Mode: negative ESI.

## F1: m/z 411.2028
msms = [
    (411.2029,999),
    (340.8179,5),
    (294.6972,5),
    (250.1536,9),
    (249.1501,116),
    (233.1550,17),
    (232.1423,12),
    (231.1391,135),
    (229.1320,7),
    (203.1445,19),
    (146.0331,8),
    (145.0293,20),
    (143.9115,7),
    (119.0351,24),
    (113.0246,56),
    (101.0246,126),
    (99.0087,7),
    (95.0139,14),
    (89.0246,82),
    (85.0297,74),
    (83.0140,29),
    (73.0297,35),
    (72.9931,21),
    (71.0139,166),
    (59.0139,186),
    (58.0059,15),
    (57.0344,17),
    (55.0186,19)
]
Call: Likely formula C21H32O8 ([M-H]-, ion C21H31O8-). Collision energy 27.5.
Peak assignments: m/z 411.2029 C21H31O8- (precursor); m/z 249.1501 C15H21O3-; m/z 233.1550 C15H21O2-; m/z 231.1391 C15H19O2-; m/z 203.1445 C14H19O-; m/z 145.0293 C9H5O2-; m/z 119.0351 C4H7O4-; m/z 113.0246 C5H5O3-; m/z 101.0246 C4H5O3-; m/z 95.0139 C5H3O2-; m/z 89.0246 C3H5O3-; m/z 85.0297 C4H5O2-; m/z 83.0140 C4H3O2-; m/z 73.0297 C3H5O2-; m/z 72.9931 C2HO3-; m/z 71.0139 C3H3O2-; m/z 59.0139 C2H3O2-; m/z 57.0344 C3H5O-; m/z 55.0186 C3H3O-

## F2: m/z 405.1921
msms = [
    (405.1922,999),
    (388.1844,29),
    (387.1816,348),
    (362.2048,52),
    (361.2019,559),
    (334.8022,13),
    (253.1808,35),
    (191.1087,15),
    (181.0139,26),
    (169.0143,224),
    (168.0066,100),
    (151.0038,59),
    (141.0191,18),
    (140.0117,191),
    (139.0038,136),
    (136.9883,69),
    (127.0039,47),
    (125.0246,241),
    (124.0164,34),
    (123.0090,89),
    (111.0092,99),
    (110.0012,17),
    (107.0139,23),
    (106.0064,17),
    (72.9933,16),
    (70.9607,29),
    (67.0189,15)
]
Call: Likely formula C22H30O7 ([M-H]-, ion C22H29O7-). Collision energy 27.5.
Peak assignments: m/z 405.1922 C22H29O7- (precursor); m/z 387.1816 C22H27O6- (loss of H2O); m/z 361.2019 C21H29O5- (loss of CO2); m/z 253.1808 C15H25O3-; m/z 181.0139 C8H5O5-; m/z 169.0143 C7H5O5-; m/z 168.0066 C7H4O5-•; m/z 140.0117 C6H4O4-•; m/z 127.0039 C5H3O4-; m/z 125.0246 C6H5O3-; m/z 111.0092 C5H3O3-

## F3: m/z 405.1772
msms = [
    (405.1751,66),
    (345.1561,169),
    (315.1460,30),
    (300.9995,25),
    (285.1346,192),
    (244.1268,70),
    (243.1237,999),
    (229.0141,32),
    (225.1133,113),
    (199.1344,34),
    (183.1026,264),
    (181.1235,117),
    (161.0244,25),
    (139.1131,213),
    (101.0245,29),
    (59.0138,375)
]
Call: Ion formula C18H29O10-; adduct and structure open. Collision energy 27.5.
Peak assignments: m/z 405.1751 C18H29O10- (precursor); m/z 345.1561 C16H25O8- (loss of C2H4O2); m/z 285.1346 C14H21O6-; m/z 243.1237 C12H19O5-; m/z 225.1133 C12H17O4-; m/z 183.1026 C10H15O3-; m/z 181.1235 C11H17O2-; m/z 139.1131 C9H15O-; m/z 59.0138 C2H3O2-

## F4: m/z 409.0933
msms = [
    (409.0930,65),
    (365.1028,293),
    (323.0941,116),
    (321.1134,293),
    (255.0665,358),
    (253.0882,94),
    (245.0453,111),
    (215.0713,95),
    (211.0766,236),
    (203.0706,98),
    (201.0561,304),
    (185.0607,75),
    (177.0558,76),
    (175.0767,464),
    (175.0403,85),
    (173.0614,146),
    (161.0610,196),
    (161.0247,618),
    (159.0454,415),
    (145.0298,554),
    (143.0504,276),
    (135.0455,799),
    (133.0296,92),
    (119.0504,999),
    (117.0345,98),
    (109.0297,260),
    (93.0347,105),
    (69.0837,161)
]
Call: Likely formula C22H18O8 ([M-H]-, ion C22H17O8-). Collision energy 27.5.
Peak assignments: m/z 409.0930 C22H17O8- (precursor); m/z 365.1028 C21H17O6- (loss of CO2); m/z 321.1134 C20H17O4- (loss of C2O4); m/z 255.0665 C15H11O4-; m/z 253.0882 C16H13O3-; m/z 245.0453 C13H9O5-; m/z 215.0713 C13H11O3-; m/z 211.0766 C14H11O2-; m/z 201.0561 C12H9O3-; m/z 185.0607 C12H9O2-; m/z 177.0558 C10H9O3-; m/z 175.0767 C11H11O2-; m/z 175.0403 C10H7O3-; m/z 173.0614 C11H9O2-; m/z 161.0610 C10H9O2-; m/z 161.0247 C9H5O3-; m/z 159.0454 C10H7O2-; m/z 145.0298 C9H5O2-; m/z 143.0504 C10H7O-; m/z 135.0455 C8H7O2-; m/z 133.0296 C8H5O2-; m/z 119.0504 C8H7O-; m/z 117.0345 C8H5O-; m/z 109.0297 C6H5O2-; m/z 93.0347 C6H5O-

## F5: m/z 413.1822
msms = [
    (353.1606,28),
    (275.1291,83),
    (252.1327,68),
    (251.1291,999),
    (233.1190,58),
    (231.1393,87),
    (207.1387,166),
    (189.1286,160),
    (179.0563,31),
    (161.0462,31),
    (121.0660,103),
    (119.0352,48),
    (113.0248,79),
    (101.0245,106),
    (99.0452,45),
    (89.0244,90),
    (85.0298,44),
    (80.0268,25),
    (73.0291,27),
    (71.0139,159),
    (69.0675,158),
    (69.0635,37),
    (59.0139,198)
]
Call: Likely formula C20H30O9 ([M-H]-, ion C20H29O9-). Collision energy 27.5.
Peak assignments: m/z 275.1291 C16H19O4-; m/z 251.1291 C14H19O4-; m/z 233.1190 C14H17O3-; m/z 231.1393 C15H19O2-; m/z 207.1387 C13H19O2-; m/z 189.1286 C13H17O-; m/z 121.0660 C8H9O-; m/z 119.0352 C4H7O4-; m/z 113.0248 C5H5O3-; m/z 101.0245 C4H5O3-; m/z 99.0452 C5H7O2-; m/z 89.0244 C3H5O3-; m/z 85.0298 C4H5O2-; m/z 71.0139 C3H3O2-; m/z 59.0139 C2H3O2-

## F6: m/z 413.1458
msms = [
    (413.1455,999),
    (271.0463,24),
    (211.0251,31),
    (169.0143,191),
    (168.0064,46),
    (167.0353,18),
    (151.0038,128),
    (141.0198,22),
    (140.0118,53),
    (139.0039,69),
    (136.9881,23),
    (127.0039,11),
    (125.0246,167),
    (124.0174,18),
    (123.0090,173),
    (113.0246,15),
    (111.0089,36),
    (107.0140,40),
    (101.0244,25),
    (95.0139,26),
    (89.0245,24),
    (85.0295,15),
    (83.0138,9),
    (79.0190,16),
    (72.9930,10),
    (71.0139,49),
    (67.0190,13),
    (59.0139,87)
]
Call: Likely formula C19H26O10 ([M-H]-, ion C19H25O10-). Collision energy 27.5.
Candidates for C19H26O10 [M-H]-, with the chance of each: 0.14 CCC=CCCOC1OC(COC(=O)c2cc(O)c(O)c(O)c2)C(O)C(O)C1O (in silico); 0.86 none of these
Peak assignments: m/z 413.1455 C19H25O10- (precursor); m/z 271.0463 C11H11O8-; m/z 211.0251 C9H7O6-; m/z 169.0143 C7H5O5-; m/z 168.0064 C7H4O5-•; m/z 167.0353 C8H7O4-; m/z 141.0198 C6H5O4-; m/z 140.0118 C6H4O4-•; m/z 127.0039 C5H3O4-; m/z 125.0246 C6H5O3-; m/z 113.0246 C5H5O3-; m/z 111.0089 C5H3O3-; m/z 101.0244 C4H5O3-; m/z 95.0139 C5H3O2-; m/z 89.0245 C3H5O3-; m/z 85.0295 C4H5O2-; m/z 83.0138 C4H3O2-; m/z 79.0190 C5H3O-; m/z 72.9930 C2HO3-; m/z 71.0139 C3H3O2-; m/z 67.0190 C4H3O-; m/z 59.0139 C2H3O2-

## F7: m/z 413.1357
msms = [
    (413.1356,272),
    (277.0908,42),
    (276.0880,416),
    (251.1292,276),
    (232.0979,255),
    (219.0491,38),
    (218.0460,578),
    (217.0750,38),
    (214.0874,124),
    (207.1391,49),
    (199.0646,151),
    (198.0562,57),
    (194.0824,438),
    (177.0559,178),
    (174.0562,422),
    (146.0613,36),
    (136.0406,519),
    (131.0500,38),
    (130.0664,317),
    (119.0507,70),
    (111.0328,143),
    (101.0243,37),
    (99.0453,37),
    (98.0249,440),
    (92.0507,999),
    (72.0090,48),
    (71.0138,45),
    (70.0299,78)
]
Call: Likely formula C21H22N2O7 ([M-H]-, ion C21H21N2O7-). Likely class: Carboxylic acids and derivatives. Collision energy 27.5.
Candidates for C21H22N2O7 [M-H]-, with the chance of each: 0.21 COc1ccc(CC(NC(=O)CCC(=O)Nc2ccccc2C(=O)O)C(=O)O)cc1 (in silico); 0.79 none of these
Peak assignments: m/z 413.1356 C21H21N2O7- (precursor); m/z 276.0880 C14H14NO5-; m/z 232.0979 C13H14NO3-; m/z 218.0460 C11H8NO4-; m/z 214.0874 C13H12NO2-; m/z 199.0646 C12H9NO2-•; m/z 198.0562 C12H8NO2-; m/z 194.0824 C10H12NO3-; m/z 177.0559 C10H9O3-; m/z 174.0562 C10H8NO2-; m/z 136.0406 C7H6NO2-; m/z 130.0664 C9H8N-; m/z 119.0507 C8H7O-; m/z 111.0328 C5H5NO2-•; m/z 98.0249 C4H4NO2-; m/z 92.0507 C6H6N-; m/z 72.0090 C2H2NO2-; m/z 71.0138 C3H3O2-; m/z 70.0299 C3H4NO-

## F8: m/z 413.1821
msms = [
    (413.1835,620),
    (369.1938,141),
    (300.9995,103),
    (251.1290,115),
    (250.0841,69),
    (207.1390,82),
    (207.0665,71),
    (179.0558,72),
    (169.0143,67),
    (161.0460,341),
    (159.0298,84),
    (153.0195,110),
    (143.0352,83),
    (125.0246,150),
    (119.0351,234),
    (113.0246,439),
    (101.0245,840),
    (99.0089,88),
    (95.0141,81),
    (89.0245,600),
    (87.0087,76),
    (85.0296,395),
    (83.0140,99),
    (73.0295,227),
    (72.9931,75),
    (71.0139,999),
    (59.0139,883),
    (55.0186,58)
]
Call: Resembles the [M-H]- spectrum of 2-[1-hydroxy-1-(4-methoxyphenyl)propan-2-yl]oxy-6-(hydroxymethyl)oxane-3,4,5-triol (COc1ccc(C(O)C(C)OC2OC(CO)C(O)C(O)C2O)cc1, m/z 343.1398); the precursor differs by +C4H6O. Ion C20H29O9-, neutral C20H30O9. Treat the relationship as a lead only. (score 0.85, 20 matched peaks). Collision energy 27.5.
Peak assignments: m/z 413.1835 C20H29O9- (precursor); m/z 251.1290 C14H19O4-; m/z 161.0460 C6H9O5-; m/z 159.0298 C6H7O5-; m/z 143.0352 C6H7O4-; m/z 125.0246 C6H5O3-; m/z 119.0351 C4H7O4-; m/z 113.0246 C5H5O3-; m/z 101.0245 C4H5O3-; m/z 99.0089 C4H3O3-; m/z 95.0141 C5H3O2-; m/z 89.0245 C3H5O3-; m/z 87.0087 C3H3O3-; m/z 85.0296 C4H5O2-; m/z 83.0140 C4H3O2-; m/z 73.0295 C3H5O2-; m/z 72.9931 C2HO3-; m/z 71.0139 C3H3O2-; m/z 59.0139 C2H3O2-; m/z 55.0186 C3H3O-

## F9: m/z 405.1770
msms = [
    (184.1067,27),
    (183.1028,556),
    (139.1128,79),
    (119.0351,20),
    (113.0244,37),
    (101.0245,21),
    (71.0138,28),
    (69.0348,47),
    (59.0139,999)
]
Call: Ion formula C18H29O10-; adduct and structure open. Collision energy 27.5.
Peak assignments: m/z 183.1028 C10H15O3-; m/z 139.1128 C9H15O-; m/z 69.0348 C4H5O-; m/z 59.0139 C2H3O2-

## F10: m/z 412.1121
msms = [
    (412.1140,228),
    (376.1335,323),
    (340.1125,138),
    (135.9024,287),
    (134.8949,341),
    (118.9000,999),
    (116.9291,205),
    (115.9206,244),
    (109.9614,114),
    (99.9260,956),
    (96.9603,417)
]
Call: No confident match or formula. Collision energy 27.5.

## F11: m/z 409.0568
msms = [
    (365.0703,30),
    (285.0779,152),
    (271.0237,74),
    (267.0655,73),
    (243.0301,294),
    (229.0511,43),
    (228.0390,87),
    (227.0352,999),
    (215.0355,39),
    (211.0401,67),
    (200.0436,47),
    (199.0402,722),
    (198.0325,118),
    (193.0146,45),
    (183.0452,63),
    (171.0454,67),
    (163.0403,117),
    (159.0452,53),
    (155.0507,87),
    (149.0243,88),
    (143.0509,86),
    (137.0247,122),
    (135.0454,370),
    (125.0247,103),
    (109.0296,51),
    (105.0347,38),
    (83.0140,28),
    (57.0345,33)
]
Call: Likely formula C21H14O9 ([M-H]-, ion C21H13O9-). Collision energy 27.5.
Peak assignments: m/z 243.0301 C13H7O5-; m/z 229.0511 C13H9O4-; m/z 227.0352 C13H7O4-; m/z 211.0401 C13H7O3-; m/z 199.0402 C12H7O3-; m/z 193.0146 C9H5O5-; m/z 183.0452 C12H7O2-; m/z 171.0454 C11H7O2-; m/z 163.0403 C9H7O3-; m/z 159.0452 C10H7O2-; m/z 155.0507 C11H7O-; m/z 149.0243 C8H5O3-; m/z 143.0509 C10H7O-; m/z 137.0247 C7H5O3-; m/z 125.0247 C6H5O3-; m/z 109.0296 C6H5O2-

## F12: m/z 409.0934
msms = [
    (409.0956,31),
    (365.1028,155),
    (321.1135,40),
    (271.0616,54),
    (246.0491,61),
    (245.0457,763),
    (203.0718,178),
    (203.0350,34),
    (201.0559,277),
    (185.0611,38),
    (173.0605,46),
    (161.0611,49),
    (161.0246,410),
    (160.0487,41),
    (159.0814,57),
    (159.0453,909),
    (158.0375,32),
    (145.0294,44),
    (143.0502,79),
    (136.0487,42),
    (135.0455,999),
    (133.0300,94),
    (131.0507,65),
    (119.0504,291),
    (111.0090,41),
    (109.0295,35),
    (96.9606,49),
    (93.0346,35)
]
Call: Likely formula C22H18O8 ([M-H]-, ion C22H17O8-). Collision energy 27.5.
Peak assignments: m/z 409.0956 C22H17O8- (precursor); m/z 365.1028 C21H17O6- (loss of CO2); m/z 321.1135 C20H17O4- (loss of C2O4); m/z 271.0616 C15H11O5-; m/z 245.0457 C13H9O5-; m/z 203.0718 C12H11O3-; m/z 201.0559 C12H9O3-; m/z 173.0605 C11H9O2-; m/z 161.0611 C10H9O2-; m/z 161.0246 C9H5O3-; m/z 159.0814 C11H11O-; m/z 159.0453 C10H7O2-; m/z 145.0294 C9H5O2-; m/z 143.0502 C10H7O-; m/z 135.0455 C8H7O2-; m/z 133.0300 C8H5O2-; m/z 131.0507 C9H7O-; m/z 119.0504 C8H7O-; m/z 111.0090 C5H3O3-

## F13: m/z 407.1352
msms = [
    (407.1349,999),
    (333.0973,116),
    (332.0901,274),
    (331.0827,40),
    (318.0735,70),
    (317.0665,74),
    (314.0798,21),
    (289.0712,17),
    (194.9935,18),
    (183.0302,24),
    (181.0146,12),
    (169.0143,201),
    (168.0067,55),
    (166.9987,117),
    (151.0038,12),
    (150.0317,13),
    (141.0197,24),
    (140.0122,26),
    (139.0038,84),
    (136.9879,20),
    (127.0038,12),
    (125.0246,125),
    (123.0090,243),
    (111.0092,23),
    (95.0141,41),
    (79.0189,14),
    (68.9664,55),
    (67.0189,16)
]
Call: Ion formula C20H23O9-; adduct and structure open. Collision energy 27.5.
Peak assignments: m/z 407.1349 C20H23O9- (precursor); m/z 332.0901 C17H16O7-•; m/z 331.0827 C17H15O7- (loss of C3H8O2); m/z 317.0665 C16H13O7- (loss of C4H10O2); m/z 289.0712 C15H13O6-; m/z 183.0302 C8H7O5-; m/z 181.0146 C8H5O5-; m/z 169.0143 C7H5O5-; m/z 168.0067 C7H4O5-•; m/z 141.0197 C6H5O4-; m/z 127.0038 C5H3O4-; m/z 125.0246 C6H5O3-; m/z 111.0092 C5H3O3-; m/z 95.0141 C5H3O2-; m/z 79.0189 C5H3O-; m/z 67.0189 C4H3O-

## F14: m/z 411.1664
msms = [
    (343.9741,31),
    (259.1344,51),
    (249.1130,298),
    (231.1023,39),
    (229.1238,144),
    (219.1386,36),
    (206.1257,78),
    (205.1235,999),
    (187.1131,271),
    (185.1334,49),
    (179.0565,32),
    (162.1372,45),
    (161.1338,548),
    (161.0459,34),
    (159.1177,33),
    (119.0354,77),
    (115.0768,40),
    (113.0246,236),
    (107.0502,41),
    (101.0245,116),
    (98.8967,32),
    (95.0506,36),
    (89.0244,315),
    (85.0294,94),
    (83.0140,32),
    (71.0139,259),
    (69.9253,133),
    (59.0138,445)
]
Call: Likely formula C20H28O9 ([M-H]-, ion C20H27O9-). Collision energy 27.5.
Peak assignments: m/z 259.1344 C16H19O3-; m/z 249.1130 C14H17O4-; m/z 229.1238 C15H17O2-; m/z 205.1235 C13H17O2-; m/z 187.1131 C13H15O-; m/z 185.1334 C14H17-; m/z 161.1338 C12H17-; m/z 119.0354 C4H7O4-; m/z 115.0768 C6H11O2-; m/z 113.0246 C5H5O3-; m/z 107.0502 C7H7O-; m/z 101.0245 C4H5O3-; m/z 89.0244 C3H5O3-; m/z 85.0294 C4H5O2-; m/z 71.0139 C3H3O2-; m/z 59.0138 C2H3O2-

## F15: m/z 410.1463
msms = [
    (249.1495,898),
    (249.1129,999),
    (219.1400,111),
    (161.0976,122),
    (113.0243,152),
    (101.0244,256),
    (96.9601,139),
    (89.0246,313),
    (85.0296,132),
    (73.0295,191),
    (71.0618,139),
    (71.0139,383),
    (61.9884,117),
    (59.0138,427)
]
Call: The ion is best explained as C19H24NO9-. Collision energy 27.5.
Peak assignments: m/z 249.1495 C15H21O3-; m/z 249.1129 C14H17O4-; m/z 219.1400 C14H19O2-; m/z 161.0976 C11H13O-; m/z 113.0243 C5H5O3-; m/z 101.0244 C4H5O3-; m/z 89.0246 C3H5O3-; m/z 85.0296 C4H5O2-; m/z 73.0295 C3H5O2-; m/z 71.0139 C3H3O2-; m/z 59.0138 C2H3O2-

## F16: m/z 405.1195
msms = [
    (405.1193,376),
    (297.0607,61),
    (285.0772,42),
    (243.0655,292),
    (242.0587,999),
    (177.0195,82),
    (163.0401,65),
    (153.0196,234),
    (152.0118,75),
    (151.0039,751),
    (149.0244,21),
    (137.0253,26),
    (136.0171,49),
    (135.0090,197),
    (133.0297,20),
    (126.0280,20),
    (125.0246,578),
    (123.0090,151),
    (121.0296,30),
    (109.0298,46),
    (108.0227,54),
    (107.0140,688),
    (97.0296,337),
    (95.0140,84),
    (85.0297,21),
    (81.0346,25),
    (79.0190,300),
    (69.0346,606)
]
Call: Formula C20H22O9, ion [M-H]-. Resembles trichocarpin (O=C(OCc1ccccc1)c1cc(O)ccc1OC1OC(CO)C(O)C(O)C1O) but not peak for peak; possibly an isomer. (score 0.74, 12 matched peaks). Collision energy 27.5.
Peak assignments: m/z 405.1193 C20H21O9- (precursor); m/z 285.0772 C16H13O5-; m/z 242.0587 C14H10O4-•; m/z 177.0195 C9H5O4-; m/z 163.0401 C9H7O3-; m/z 153.0196 C7H5O4-; m/z 79.0190 C5H3O-

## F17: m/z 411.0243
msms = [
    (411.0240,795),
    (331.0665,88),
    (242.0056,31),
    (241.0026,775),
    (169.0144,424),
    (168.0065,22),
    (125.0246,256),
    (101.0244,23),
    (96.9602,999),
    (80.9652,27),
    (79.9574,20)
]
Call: Ion formula C13H15O13S-; adduct and structure open. Collision energy 27.5.
Peak assignments: m/z 411.0240 C13H15O13S- (precursor); m/z 241.0026 C6H9O8S-; m/z 169.0144 C7H5O5-; m/z 125.0246 C6H5O3-; m/z 96.9602 HO4S-

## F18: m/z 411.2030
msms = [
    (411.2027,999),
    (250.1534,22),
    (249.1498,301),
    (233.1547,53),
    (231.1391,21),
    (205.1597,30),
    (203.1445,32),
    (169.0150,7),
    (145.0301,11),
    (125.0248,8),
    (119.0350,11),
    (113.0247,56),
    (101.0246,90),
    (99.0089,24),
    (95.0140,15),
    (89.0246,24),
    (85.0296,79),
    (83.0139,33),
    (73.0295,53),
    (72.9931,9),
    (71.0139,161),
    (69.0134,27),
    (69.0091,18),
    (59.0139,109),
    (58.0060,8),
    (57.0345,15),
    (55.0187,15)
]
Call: Ion formula C21H31O8-; adduct and structure open. Collision energy 27.5.
Peak assignments: m/z 411.2027 C21H31O8- (precursor); m/z 249.1498 C15H21O3-; m/z 233.1547 C15H21O2-; m/z 231.1391 C15H19O2-; m/z 205.1597 C14H21O-; m/z 203.1445 C14H19O-; m/z 113.0247 C5H5O3-; m/z 101.0246 C4H5O3-; m/z 99.0089 C4H3O3-; m/z 95.0140 C5H3O2-; m/z 89.0246 C3H5O3-; m/z 85.0296 C4H5O2-; m/z 83.0139 C4H3O2-; m/z 73.0295 C3H5O2-; m/z 71.0139 C3H3O2-; m/z 59.0139 C2H3O2-; m/z 57.0345 C3H5O-; m/z 55.0187 C3H3O-

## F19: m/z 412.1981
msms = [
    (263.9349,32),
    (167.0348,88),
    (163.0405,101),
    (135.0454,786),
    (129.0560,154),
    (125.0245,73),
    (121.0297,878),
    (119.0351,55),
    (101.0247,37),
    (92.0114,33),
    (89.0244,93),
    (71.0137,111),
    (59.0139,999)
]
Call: Formula only (level 4): C20H31NO8, [M-H]-. Collision energy 27.5.
Peak assignments: m/z 167.0348 C8H7O4-; m/z 163.0405 C9H7O3-; m/z 135.0454 C8H7O2-; m/z 129.0560 C6H9O3-; m/z 125.0245 C6H5O3-; m/z 121.0297 C7H5O2-; m/z 119.0351 C4H7O4-; m/z 89.0244 C3H5O3-; m/z 71.0137 C3H3O2-; m/z 59.0139 C2H3O2-

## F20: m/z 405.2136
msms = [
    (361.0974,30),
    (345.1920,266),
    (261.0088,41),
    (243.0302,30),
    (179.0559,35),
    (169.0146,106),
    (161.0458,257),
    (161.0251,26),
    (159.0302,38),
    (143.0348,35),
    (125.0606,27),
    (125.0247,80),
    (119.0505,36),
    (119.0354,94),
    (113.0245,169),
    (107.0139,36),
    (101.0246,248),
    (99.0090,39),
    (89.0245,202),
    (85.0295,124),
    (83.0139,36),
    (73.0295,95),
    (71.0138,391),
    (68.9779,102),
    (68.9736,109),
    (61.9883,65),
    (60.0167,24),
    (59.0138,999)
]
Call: Ion formula C19H33O9-; adduct and structure open. Collision energy 27.5.
Peak assignments: m/z 345.1920 C17H29O7- (loss of C2H4O2); m/z 169.0146 C7H5O5-; m/z 161.0458 C6H9O5-; m/z 125.0247 C6H5O3-; m/z 119.0354 C4H7O4-; m/z 113.0245 C5H5O3-; m/z 101.0246 C4H5O3-; m/z 89.0245 C3H5O3-; m/z 85.0295 C4H5O2-; m/z 73.0295 C3H5O2-; m/z 71.0138 C3H3O2-; m/z 59.0138 C2H3O2-

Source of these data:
Organism listed for the study: Persicaria chinensis
Mass spectrometer: Q Exactive
Project: Reference metabolome of Persicaria chinensis, several tissues, redundant spectra removed
